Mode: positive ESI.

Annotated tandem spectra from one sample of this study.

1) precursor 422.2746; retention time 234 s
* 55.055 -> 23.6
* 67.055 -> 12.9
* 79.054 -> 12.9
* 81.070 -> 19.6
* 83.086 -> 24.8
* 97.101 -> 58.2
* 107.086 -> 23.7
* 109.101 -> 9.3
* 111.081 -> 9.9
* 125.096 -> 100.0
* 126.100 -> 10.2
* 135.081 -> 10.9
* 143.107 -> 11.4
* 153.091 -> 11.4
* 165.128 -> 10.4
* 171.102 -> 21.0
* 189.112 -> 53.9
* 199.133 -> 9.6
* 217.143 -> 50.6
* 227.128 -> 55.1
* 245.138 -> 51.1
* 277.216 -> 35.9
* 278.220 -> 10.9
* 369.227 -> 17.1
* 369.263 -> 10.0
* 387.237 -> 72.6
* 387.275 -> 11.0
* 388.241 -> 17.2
C20H40NO8+; most likely C20H36O8 as [M+NH4]+. No structure assigned.
Peak formulas, by exact mass: m/z 55.055 C4H7+; m/z 67.055 C5H7+; m/z 79.054 C6H7+; m/z 81.070 C6H9+; m/z 83.086 C6H11+; m/z 97.101 C7H13+; m/z 107.086 C8H11+; m/z 109.101 C8H13+; m/z 111.081 C7H11O+; m/z 125.096 C8H13O+; m/z 135.081 C9H11O+; m/z 143.107 C8H15O2+; m/z 153.091 C9H13O2+; m/z 165.128 C11H17O+; m/z 171.102 C9H15O3+; m/z 189.112 C9H17O4+; m/z 199.133 C11H19O3+; m/z 217.143 C11H21O4+; m/z 227.128 C12H19O4+; m/z 245.138 C12H21O5+; m/z 277.216 C18H29O2+; m/z 369.227 C20H33O6+ (2 H2O + NH3 lost); m/z 387.237 C20H35O7+ (H2O + NH3 lost)

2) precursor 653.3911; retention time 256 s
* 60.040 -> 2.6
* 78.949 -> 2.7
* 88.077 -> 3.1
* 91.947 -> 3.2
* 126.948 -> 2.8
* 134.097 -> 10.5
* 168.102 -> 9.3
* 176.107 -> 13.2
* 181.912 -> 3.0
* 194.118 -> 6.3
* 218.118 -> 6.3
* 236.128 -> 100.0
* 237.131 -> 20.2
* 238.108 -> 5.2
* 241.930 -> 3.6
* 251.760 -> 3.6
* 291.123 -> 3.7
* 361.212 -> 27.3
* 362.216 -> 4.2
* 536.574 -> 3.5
No annotation.

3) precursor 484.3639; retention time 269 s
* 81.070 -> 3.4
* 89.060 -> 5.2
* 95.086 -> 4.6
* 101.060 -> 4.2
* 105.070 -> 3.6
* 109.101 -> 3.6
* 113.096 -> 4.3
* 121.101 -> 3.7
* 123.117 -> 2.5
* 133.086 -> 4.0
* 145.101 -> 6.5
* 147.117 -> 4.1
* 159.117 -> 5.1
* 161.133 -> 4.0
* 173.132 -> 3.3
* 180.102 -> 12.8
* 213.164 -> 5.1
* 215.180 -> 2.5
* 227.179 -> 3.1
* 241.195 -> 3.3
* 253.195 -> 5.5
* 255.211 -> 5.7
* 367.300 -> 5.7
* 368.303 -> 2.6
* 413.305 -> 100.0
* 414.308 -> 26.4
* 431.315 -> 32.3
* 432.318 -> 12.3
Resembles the [M+NH4]+ spectrum of trihydroxycholestanoic acid (CC(CCCC(C)C1CCC2C3C(O)CC4CC(O)CCC4(C)C3CC(O)C12C)C(=O)O, m/z 468.3684); the precursor differs by +O. Ion C27H50NO6+, neutral C27H46O6. Treat the relationship as a lead only.
Peak formulas, by exact mass: m/z 81.070 C6H9+; m/z 95.086 C7H11+; m/z 105.070 C8H9+; m/z 109.101 C8H13+; m/z 113.096 C7H13O+; m/z 121.101 C9H13+; m/z 123.117 C9H15+; m/z 145.101 C11H13+; m/z 147.117 C11H15+; m/z 159.117 C12H15+; m/z 161.133 C12H17+; m/z 173.132 C13H17+; m/z 213.164 C16H21+; m/z 215.180 C16H23+; m/z 227.179 C17H23+; m/z 241.195 C18H25+; m/z 253.195 C19H25+; m/z 255.211 C19H27+; m/z 413.305 C27H41O3+ (H9NO3 lost); m/z 431.315 C27H43O4+ (2 H2O + NH3 lost)

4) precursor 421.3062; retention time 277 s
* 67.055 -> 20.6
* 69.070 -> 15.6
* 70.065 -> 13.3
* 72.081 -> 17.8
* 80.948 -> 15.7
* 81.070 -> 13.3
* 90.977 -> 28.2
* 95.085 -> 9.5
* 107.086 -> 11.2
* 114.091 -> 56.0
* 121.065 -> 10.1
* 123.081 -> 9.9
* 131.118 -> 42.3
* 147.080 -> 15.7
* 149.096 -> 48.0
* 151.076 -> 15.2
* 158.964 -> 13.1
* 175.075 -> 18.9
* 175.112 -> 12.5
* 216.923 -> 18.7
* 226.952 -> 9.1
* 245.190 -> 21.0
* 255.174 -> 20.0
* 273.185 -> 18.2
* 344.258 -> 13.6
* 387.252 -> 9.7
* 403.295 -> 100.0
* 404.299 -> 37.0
C24H41N2O4+; most likely C24H40N2O4 as [M+H]+. No structure assigned.
Peak formulas, by exact mass: m/z 67.055 C5H7+; m/z 69.070 C5H9+; m/z 70.065 C4H8N+; m/z 72.081 C4H10N+; m/z 81.070 C6H9+; m/z 95.085 C7H11+; m/z 107.086 C8H11+; m/z 114.091 C6H12NO+; m/z 121.065 C8H9O+; m/z 123.081 C8H11O+; m/z 131.118 C6H15N2O+; m/z 147.080 C10H11O+; m/z 149.096 C10H13O+; m/z 151.076 C9H11O2+; m/z 175.075 C11H11O2+; m/z 175.112 C12H15O+; m/z 245.190 C17H25O+; m/z 273.185 C18H25O2+; m/z 344.258 C22H34NO2+ (C2H7NO2 lost); m/z 403.295 C24H39N2O3+ (H2O lost)

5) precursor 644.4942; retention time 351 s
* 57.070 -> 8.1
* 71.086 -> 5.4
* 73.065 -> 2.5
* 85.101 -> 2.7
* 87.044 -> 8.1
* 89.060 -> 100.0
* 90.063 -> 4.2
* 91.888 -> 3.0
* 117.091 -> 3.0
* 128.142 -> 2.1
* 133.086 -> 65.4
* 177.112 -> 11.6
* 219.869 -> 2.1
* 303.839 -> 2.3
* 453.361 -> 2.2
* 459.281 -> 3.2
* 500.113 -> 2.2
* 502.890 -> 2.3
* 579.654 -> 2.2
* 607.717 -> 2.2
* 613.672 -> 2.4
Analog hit: Polidocanol | CCCCCCCCCCCCOCCOCCOCCOCCOCCOCCOCCOCCOCCO | [M+NH4]+ | delta +44.0262 | +C2H4O. Formula C32H66O11, [M+NH4]+. The link is tentative.
Peak formulas, by exact mass: m/z 57.070 C4H9+; m/z 71.086 C5H11+; m/z 73.065 C4H9O+; m/z 85.101 C6H13+; m/z 87.044 C4H7O2+; m/z 89.060 C4H9O2+; m/z 117.091 C6H13O2+; m/z 133.086 C6H13O3+; m/z 177.112 C8H17O4+; m/z 459.281 C20H43O11+

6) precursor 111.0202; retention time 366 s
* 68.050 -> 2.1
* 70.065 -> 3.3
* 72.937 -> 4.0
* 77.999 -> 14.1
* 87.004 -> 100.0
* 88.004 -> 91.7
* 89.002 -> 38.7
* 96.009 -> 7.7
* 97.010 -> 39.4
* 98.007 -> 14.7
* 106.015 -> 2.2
No confident match or formula.

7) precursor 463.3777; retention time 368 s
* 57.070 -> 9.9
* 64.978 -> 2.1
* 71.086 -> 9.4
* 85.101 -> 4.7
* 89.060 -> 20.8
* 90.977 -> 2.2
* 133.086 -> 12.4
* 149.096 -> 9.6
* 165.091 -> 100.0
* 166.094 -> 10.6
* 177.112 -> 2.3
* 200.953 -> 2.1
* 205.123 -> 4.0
Ion formula C29H51O4+; adduct and structure open. Likely class: Prenol lipids.
Peak formulas, by exact mass: m/z 57.070 C4H9+; m/z 71.086 C5H11+; m/z 85.101 C6H13+; m/z 149.096 C10H13O+; m/z 165.091 C10H13O2+

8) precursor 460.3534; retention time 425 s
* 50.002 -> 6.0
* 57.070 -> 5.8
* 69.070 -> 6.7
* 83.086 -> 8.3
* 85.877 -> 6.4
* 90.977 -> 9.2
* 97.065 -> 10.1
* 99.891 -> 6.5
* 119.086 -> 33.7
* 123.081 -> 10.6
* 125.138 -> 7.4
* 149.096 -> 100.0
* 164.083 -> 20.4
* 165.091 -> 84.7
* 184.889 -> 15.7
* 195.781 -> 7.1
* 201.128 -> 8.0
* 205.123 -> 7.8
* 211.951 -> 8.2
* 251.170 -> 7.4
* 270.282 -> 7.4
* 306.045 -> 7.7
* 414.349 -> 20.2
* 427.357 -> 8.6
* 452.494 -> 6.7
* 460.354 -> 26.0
Formula C27H45N3O3 ([M+H]+), rings plus double bonds: 7. No structure assigned.
Peak formulas, by exact mass: m/z 50.002 C3N+; m/z 57.070 C4H9+; m/z 69.070 C5H9+; m/z 83.086 C6H11+; m/z 97.065 C6H9O+; m/z 119.086 C9H11+; m/z 123.081 C8H11O+; m/z 149.096 C10H13O+; m/z 164.083 C10H12O2+•; m/z 165.091 C10H13O2+; m/z 201.128 C14H17O+; m/z 205.123 C13H17O2+; m/z 414.349 C26H44N3O+ (CH2O2 lost); m/z 460.354 C27H46N3O3+ precursor

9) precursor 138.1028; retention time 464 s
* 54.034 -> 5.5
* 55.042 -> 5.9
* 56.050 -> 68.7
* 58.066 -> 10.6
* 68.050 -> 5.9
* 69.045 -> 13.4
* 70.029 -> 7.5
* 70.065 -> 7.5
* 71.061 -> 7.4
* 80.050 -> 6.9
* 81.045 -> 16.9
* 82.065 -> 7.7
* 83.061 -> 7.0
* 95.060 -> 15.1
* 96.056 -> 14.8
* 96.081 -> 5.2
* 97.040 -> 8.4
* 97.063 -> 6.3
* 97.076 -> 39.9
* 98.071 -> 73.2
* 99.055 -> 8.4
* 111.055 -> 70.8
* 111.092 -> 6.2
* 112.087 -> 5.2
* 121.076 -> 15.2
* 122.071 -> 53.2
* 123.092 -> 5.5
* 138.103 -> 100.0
Ion formula C7H12N3+; adduct and structure open.
Peak formulas, by exact mass: m/z 54.034 C3H4N+ (C4H8N2 lost); m/z 56.050 C3H6N+ (C4H6N2 lost); m/z 58.066 C3H8N+ (C4H4N2 lost); m/z 68.050 C4H6N+ (C3H6N2 lost); m/z 69.045 C3H5N2+ (C4H7N lost); m/z 70.065 C4H8N+ (C3H4N2 lost); m/z 71.061 C3H7N2+ (C4H5N lost); m/z 80.050 C5H6N+ (C2H6N2 lost); m/z 81.045 C4H5N2+ (C3H7N lost); m/z 82.065 C5H8N+ (C2H4N2 lost); m/z 83.061 C4H7N2+ (C3H5N lost); m/z 95.060 C5H7N2+ (C2H5N lost); m/z 96.056 C4H6N3+ (C3H6 lost); m/z 96.081 C6H10N+ (CH2N2 lost); m/z 97.076 C5H9N2+ (C2H3N lost); m/z 98.071 C4H8N3+ (C3H4 lost); m/z 111.092 C6H11N2+ (HCN lost); m/z 112.087 C5H10N3+ (C2H2 lost); m/z 121.076 C7H9N2+ (NH3 lost); m/z 122.071 C6H8N3+ (CH4 lost); m/z 138.103 C7H12N3+ precursor
